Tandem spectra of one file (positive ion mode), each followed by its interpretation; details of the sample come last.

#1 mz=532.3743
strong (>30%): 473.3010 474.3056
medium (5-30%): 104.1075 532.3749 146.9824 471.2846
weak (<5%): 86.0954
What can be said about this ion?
[M+Na]+ of LPC O-18:0, C26H56NO6P; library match, given at the level the spectrum supports. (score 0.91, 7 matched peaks). tR 7.5 min.
Fragment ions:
532.3749 = C26H56NNaO6P+ (precursor)
473.3010 = C23H47NaO6P+ loss of C3H9N
146.9824 = C2H5NaO4P+
104.1075 = C5H14NO+

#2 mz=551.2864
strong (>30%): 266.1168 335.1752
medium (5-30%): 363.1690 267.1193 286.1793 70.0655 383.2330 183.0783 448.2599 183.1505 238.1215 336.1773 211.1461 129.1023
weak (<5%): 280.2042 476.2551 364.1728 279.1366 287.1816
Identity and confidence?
C25H39N6O8+; most likely C25H38N6O8 as [M+H]+. No structure assigned. tR 3.2 min.
Fragment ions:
383.2330 = C23H31N2O3+
363.1690 = C19H25NO6+•
129.1023 = C6H13N2O+
70.0655 = C4H8N+

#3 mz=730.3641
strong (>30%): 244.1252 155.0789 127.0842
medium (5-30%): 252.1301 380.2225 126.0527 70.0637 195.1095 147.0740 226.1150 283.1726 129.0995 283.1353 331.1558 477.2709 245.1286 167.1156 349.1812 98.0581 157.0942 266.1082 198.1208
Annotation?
Unassigned. tR 2.8 min.

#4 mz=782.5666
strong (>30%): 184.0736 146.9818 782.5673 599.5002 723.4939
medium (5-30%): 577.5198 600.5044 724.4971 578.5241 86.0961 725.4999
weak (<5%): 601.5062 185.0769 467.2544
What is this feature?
Ion formula C42H82NNaO8P+; adduct and structure open. Class: Glycerophospholipids. tR 8.9 min.
Fragment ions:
782.5673 = C42H82NNaO8P+ (precursor)
723.4939 = C39H73NaO8P+ loss of C3H9N
599.5002 = C37H68NaO4+
146.9818 = C2H5NaO4P+
86.0961 = C5H12N+

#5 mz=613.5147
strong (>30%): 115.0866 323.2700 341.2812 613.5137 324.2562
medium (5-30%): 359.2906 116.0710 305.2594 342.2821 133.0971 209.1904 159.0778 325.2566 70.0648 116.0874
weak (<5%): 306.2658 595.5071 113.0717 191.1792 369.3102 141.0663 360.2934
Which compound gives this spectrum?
C35H69N2O6+; most likely C35H68N2O6 as [M+H]+. No structure assigned. tR 8.2 min.
Candidates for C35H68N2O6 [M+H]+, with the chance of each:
CCCCCCCCCCCCCC(O)CC(=O)OC(CCCCCCCCCCC)CC(=O)NC(CCCN)C(=O)O (in silico) 0.20
none of these 0.80
Fragment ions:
613.5137 = C35H69N2O6+ (precursor)
595.5071 = C35H67N2O5+ loss of H2O
359.2906 = C19H39N2O4+
341.2812 = C19H37N2O3+
324.2562 = C22H32N2+•
323.2700 = C19H35N2O2+
305.2594 = C19H33N2O+
209.1904 = C14H25O+
133.0971 = C5H13N2O2+
116.0710 = C5H10NO2+
115.0866 = C5H11N2O+
70.0648 = C4H8N+

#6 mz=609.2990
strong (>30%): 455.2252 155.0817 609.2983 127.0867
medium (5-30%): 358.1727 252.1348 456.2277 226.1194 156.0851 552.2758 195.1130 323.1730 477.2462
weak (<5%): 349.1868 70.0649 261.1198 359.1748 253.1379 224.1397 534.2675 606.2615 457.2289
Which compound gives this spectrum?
C26H41N8O9+; most likely C26H40N8O9 as [M+H]+. No structure assigned. Class: Polypeptides. tR 0.5 min.
Candidates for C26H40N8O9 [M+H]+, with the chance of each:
NCC(=O)N1CCCC1C(=O)N1CCCC1C(=O)N1CCCC1C(=O)NC(CCC(N)=O)C(=O)NCC(=O)NCC(=O)O (in silico) 0.20
none of these 0.80
Fragment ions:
609.2983 = C26H41N8O9+ (precursor)
552.2758 = C24H38N7O8+ loss of C2H3NO
477.2462 = C22H33N6O6+
455.2252 = C19H31N6O7+
358.1727 = C14H24N5O6+
252.1348 = C12H18N3O3+
226.1194 = C10H16N3O3+
195.1130 = C10H15N2O2+
155.0817 = C7H11N2O2+
127.0867 = C6H11N2O+
70.0649 = C4H8N+

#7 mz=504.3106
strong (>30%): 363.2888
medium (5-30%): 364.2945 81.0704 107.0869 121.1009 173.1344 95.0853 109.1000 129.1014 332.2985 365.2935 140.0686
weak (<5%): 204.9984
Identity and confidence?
Lipid: LPE 20:3 (C25H46NO7P, [M+H]+). tR 6.4 min.
Fragment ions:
363.2888 = C23H39O3+
121.1009 = C9H13+
95.0853 = C7H11+
81.0704 = C6H9+

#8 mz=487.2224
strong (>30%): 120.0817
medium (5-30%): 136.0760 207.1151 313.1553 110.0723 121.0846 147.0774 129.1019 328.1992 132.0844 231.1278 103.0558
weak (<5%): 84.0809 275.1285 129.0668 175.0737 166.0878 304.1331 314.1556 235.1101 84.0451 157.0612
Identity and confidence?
C24H31N4O7+; most likely C24H30N4O7 as [M+H]+. No structure assigned. tR 3.5 min.
Candidates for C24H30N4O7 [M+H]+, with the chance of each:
NC(CO)C(=O)NC(CO)C(=O)NC(Cc1ccccc1)C(=O)NC(Cc1ccccc1)C(=O)O (in silico) 0.21
none of these 0.79
Fragment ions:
313.1553 = C18H21N2O3+
304.1331 = C20H18NO2+
147.0774 = C5H11N2O3+
136.0760 = C8H10NO+
129.1019 = C6H13N2O+
129.0668 = C5H9N2O2+
120.0817 = C8H10N+
110.0723 = C5H8N3+
84.0809 = C5H10N+

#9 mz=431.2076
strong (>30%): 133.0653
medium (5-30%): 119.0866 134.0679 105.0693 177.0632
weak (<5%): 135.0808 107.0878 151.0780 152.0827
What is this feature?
C24H31O7+; most likely C24H30O7 as [M+H]+. No structure assigned. tR 5.7 min.
Fragment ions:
135.0808 = C9H11O+
133.0653 = C9H9O+
119.0866 = C9H11+
105.0693 = C8H9+

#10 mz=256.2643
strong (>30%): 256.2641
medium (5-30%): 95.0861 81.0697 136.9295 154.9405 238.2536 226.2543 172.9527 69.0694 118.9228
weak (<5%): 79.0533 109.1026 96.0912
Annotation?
Ion formula C16H34NO+; adduct and structure open. tR 6.2 min.
Fragment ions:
256.2641 = C16H34NO+ (precursor)
238.2536 = C16H32N+ loss of H2O
95.0861 = C7H11+
81.0697 = C6H9+
69.0694 = C5H9+

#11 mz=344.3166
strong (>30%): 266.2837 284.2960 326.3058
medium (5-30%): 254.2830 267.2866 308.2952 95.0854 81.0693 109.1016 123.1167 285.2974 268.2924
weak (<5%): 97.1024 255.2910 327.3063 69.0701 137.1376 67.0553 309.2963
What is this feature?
[M+H]+ of Cer 20:0;O2, C20H41NO3. tR 7.3 min.
Fragment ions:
326.3058 = C20H40NO2+ loss of H2O
308.2952 = C20H38NO+ loss of 2 H2O
284.2960 = C18H38NO+ loss of C2H4O2
266.2837 = C18H36N+ loss of C2H6O3
123.1167 = C9H15+
109.1016 = C8H13+
95.0854 = C7H11+
81.0693 = C6H9+

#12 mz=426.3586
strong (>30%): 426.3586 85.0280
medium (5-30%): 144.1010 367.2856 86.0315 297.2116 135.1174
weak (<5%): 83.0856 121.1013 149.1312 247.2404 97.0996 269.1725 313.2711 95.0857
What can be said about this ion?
CAR 18:1, C25H47NO4, [M+H]+ (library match). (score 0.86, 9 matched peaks). tR 6.9 min.
Fragment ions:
426.3586 = C25H48NO4+ (precursor)
367.2856 = C22H39O4+ loss of C3H9N
135.1174 = C10H15+
95.0857 = C7H11+
85.0280 = C4H5O2+

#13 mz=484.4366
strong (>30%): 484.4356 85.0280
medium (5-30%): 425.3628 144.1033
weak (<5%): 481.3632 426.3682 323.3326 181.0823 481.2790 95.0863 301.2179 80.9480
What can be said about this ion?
Level 3: CAR 22:0 | C29H57NO4 | [M+H]+. tR 8.3 min.
Fragment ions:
484.4356 = C29H58NO4+ (precursor)
425.3628 = C26H49O4+ loss of C3H9N
323.3326 = C22H43O+
85.0280 = C4H5O2+

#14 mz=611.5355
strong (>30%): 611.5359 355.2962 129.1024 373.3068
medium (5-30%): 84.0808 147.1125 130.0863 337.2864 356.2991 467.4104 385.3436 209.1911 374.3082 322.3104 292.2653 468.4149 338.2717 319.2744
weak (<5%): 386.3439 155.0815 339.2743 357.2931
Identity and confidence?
C36H71N2O5+; most likely C36H70N2O5 as [M+H]+. No structure assigned. tR 8.8 min.
Candidates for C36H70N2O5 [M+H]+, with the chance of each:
CCCCCCCCCCCCCCCC(=O)OC(CCCCCCCCCCC)CC(=O)NC(CCCCN)C(=O)O (in silico) 0.17
CCCCCCCCCCCCCCCC(=O)NCCCCC(NC(=O)CC(O)CCCCCCCCCCC)C(=O)O (in silico) 0.03
none of these 0.80
Fragment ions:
611.5359 = C36H71N2O5+ (precursor)
467.4104 = C29H55O4+
385.3436 = C22H45N2O3+
373.3068 = C20H41N2O4+
355.2962 = C20H39N2O3+
337.2864 = C20H37N2O2+
322.3104 = C21H40NO+
319.2744 = C20H35N2O+
209.1911 = C14H25O+
155.0815 = C7H11N2O2+
147.1125 = C6H15N2O2+
130.0863 = C6H12NO2+
129.1024 = C6H13N2O+
84.0808 = C5H10N+

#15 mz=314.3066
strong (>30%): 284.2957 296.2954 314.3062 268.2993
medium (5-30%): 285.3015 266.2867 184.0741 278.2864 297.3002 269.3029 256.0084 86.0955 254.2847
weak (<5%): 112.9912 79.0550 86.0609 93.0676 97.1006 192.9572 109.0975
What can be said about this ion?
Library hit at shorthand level: SPB 19:1;O2 | C19H39NO2 | [M+H]+. Only the carbons, unsaturation and extra oxygens of the chain are known. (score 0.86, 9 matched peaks). tR 6.6 min.
Fragment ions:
314.3062 = C19H40NO2+ (precursor)
296.2954 = C19H38NO+ loss of H2O
284.2957 = C18H38NO+ loss of CH2O
268.2993 = C18H38N+ loss of CH2O2
254.2847 = C17H36N+ loss of C2H4O2

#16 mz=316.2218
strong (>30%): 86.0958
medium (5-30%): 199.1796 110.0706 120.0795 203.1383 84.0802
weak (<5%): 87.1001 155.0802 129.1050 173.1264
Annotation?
C15H30N3O4+; most likely C15H29N3O4 as [M+H]+. No structure assigned. tR 2.6 min.
Candidates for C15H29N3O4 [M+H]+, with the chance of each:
Leu-Leu-Ala, CC(C)CC(N)C(=O)NC(CC(C)C)C(=O)NC(C)C(=O)O 0.06
Leu-Ala-Leu, CC(C)CC(N)C(=O)NC(C)C(=O)NC(CC(C)C)C(=O)O 0.05
Leu-Ile-Ala, CCC(C)C(NC(=O)C(N)CC(C)C)C(=O)NC(C)C(=O)O 0.04
none of these 0.85
Fragment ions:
203.1383 = C9H19N2O3+
110.0706 = C5H8N3+
86.0958 = C5H12N+
84.0802 = C5H10N+

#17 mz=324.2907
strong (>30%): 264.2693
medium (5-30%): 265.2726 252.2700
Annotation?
Ion formula C20H38NO2+; adduct and structure open. tR 7.1 min.
Fragment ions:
264.2693 = C18H34N+ loss of C2H4O2
252.2700 = C17H34N+ loss of C3H4O2

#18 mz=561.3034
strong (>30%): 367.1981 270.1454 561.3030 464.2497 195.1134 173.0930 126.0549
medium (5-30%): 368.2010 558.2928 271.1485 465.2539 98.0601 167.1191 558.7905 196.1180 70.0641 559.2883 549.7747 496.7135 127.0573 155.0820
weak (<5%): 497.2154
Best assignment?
C27H41N6O7+; most likely C27H40N6O7 as [M+H]+. No structure assigned. tR 2.0 min.
Candidates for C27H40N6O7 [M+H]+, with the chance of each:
O=C(O)CNC(=O)C1CCCN1C(=O)C1CCCN1C(=O)C1CCCN1C(=O)C1CCCN1C(=O)C1CCCN1 (in silico) 0.20
O=C(O)C1CCCN1C(=O)CNC(=O)C1CCCN1C(=O)C1CCCN1C(=O)C1CCCN1C(=O)C1CCCN1 (in silico) 0.03
none of these 0.77
Fragment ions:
561.3030 = C27H41N6O7+ (precursor)
464.2497 = C22H34N5O6+ loss of C5H7NO
367.1981 = C17H27N4O5+
270.1454 = C12H20N3O4+
195.1134 = C10H15N2O2+
173.0930 = C7H13N2O3+
155.0820 = C7H11N2O2+
126.0549 = C6H8NO2+
98.0601 = C5H8NO+

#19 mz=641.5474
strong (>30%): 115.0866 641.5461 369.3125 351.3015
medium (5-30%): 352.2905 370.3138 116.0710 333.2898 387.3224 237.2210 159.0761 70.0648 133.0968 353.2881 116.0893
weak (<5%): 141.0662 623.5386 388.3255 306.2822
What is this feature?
C37H73N2O6+; most likely C37H72N2O6 as [M+H]+. No structure assigned. tR 8.7 min.
Candidates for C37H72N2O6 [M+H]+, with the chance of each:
CCCCCCCCCCCCCC(O)CC(=O)OC(CCCCCCCCCCCCC)CC(=O)NC(CCCN)C(=O)O (in silico) 0.09
CC(C)CCCCCCCCCCC(O)CC(=O)OC(CCCCCCCCCCC(C)C)CC(=O)NC(CCCN)C(=O)O (in silico) 0.04
none of these 0.87
Fragment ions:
641.5461 = C37H73N2O6+ (precursor)
387.3224 = C21H43N2O4+
369.3125 = C21H41N2O3+
351.3015 = C21H39N2O2+
333.2898 = C21H37N2O+
237.2210 = C16H29O+
159.0761 = C6H11N2O3+
133.0968 = C5H13N2O2+
116.0710 = C5H10NO2+
115.0866 = C5H11N2O+
70.0648 = C4H8N+

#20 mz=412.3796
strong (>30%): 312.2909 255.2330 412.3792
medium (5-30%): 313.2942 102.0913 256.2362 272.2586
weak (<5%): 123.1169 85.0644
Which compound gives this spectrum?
C25H50NO3+; most likely C25H49NO3 as [M+H]+. No structure assigned. tR 6.5 min.
Candidates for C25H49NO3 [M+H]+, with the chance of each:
CCCCCCCCCCCCCC(=O)OCCN1C(C)(C)CC(O)CC1(C)C (in silico) 0.18
none of these 0.82
Fragment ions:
412.3792 = C25H50NO3+ (precursor)
312.2909 = C19H38NO2+
272.2586 = C16H34NO2+
255.2330 = C16H31O2+
123.1169 = C9H15+
102.0913 = C5H12NO+

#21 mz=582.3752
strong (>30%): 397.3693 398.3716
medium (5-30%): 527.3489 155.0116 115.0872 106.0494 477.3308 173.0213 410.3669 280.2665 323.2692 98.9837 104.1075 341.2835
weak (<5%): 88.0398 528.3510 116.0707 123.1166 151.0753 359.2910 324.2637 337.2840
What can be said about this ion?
Ion formula C28H57NO9P+; adduct and structure open. tR 8.5 min.
Fragment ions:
397.3693 = C25H49O3+
173.0213 = C3H10O6P+
123.1166 = C9H15+
116.0707 = C5H10NO2+
106.0494 = C3H8NO3+
104.1075 = C5H14NO+
98.9837 = H4O4P+
88.0398 = C3H6NO2+

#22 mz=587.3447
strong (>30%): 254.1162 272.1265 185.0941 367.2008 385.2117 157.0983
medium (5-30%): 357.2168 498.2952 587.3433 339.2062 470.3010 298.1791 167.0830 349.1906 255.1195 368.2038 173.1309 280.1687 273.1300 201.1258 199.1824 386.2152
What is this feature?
C26H47N6O9+; most likely C26H46N6O9 as [M+H]+. No structure assigned. tR 3.3 min.
Fragment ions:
587.3433 = C26H47N6O9+ (precursor)
367.2008 = C19H29NO6+•
201.1258 = C12H15N3+•
185.0941 = C11H11N3+•

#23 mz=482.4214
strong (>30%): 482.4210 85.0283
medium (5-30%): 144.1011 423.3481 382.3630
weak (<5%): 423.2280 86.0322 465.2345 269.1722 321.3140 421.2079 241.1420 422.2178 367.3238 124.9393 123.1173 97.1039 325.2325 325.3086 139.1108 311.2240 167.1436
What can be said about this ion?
Fragments are those of a acylcarnitine. Mass fits CAR 22:1, C29H55NO4, as [M+H]+. tR 7.9 min.
Fragment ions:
482.4210 = C29H56NO4+ (precursor)
423.3481 = C26H47O4+ loss of C3H9N
167.1436 = C11H19O+
144.1011 = C7H14NO2+
123.1173 = C9H15+
85.0283 = C4H5O2+

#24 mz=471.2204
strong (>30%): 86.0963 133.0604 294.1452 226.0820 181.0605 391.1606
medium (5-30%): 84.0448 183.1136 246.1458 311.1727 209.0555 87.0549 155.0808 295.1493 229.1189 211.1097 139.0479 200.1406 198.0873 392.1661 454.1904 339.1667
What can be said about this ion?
C19H31N6O8+; most likely C19H30N6O8 as [M+H]+. No structure assigned. tR 1.9 min.
Candidates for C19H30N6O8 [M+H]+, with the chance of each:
CC(C)CC(NC(=O)C(CC(N)=O)NC(=O)C1CCC(=O)N1)C(=O)NC(CC(N)=O)C(=O)O (in silico) 0.20
none of these 0.80
Fragment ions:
391.1606 = C18H23N4O6+ loss of CH8N2O2
339.1667 = C15H23N4O5+
311.1727 = C14H23N4O4+
294.1452 = C14H20N3O4+
246.1458 = C10H20N3O4+
226.0820 = C9H12N3O4+
211.1097 = C13H13N3+•
209.0555 = C9H9N2O4+
198.0873 = C8H12N3O3+
183.1136 = C9H15N2O2+
181.0605 = C8H9N2O3+
155.0808 = C7H11N2O2+
133.0604 = C4H9N2O3+
87.0549 = C3H7N2O+
86.0963 = C5H12N+
84.0448 = C4H6NO+

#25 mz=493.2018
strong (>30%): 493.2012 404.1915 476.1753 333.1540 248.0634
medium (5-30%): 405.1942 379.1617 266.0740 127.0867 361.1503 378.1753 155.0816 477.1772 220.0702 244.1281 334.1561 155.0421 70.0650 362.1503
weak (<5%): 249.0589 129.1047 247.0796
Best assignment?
C19H30N6NaO8+; most likely C19H30N6O8 as [M+Na]+. No structure assigned. This ion alone may not settle the call. tR 1.9 min.
Fragment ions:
493.2012 = C19H30N6NaO8+ (precursor)
476.1753 = C19H27N5NaO8+ loss of NH3
379.1617 = C17H23N4O6+
378.1753 = C15H25N5NaO5+
220.0702 = C8H11N3NaO3+
155.0816 = C7H11N2O2+
127.0867 = C6H11N2O+
70.0650 = C4H8N+

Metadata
Sample origin: Homo sapiens
MS platform: maXis
Time: time point 5
Extract: methanol
Material: saliva
Data set: SEED - Saliva Metabolomics
Accession: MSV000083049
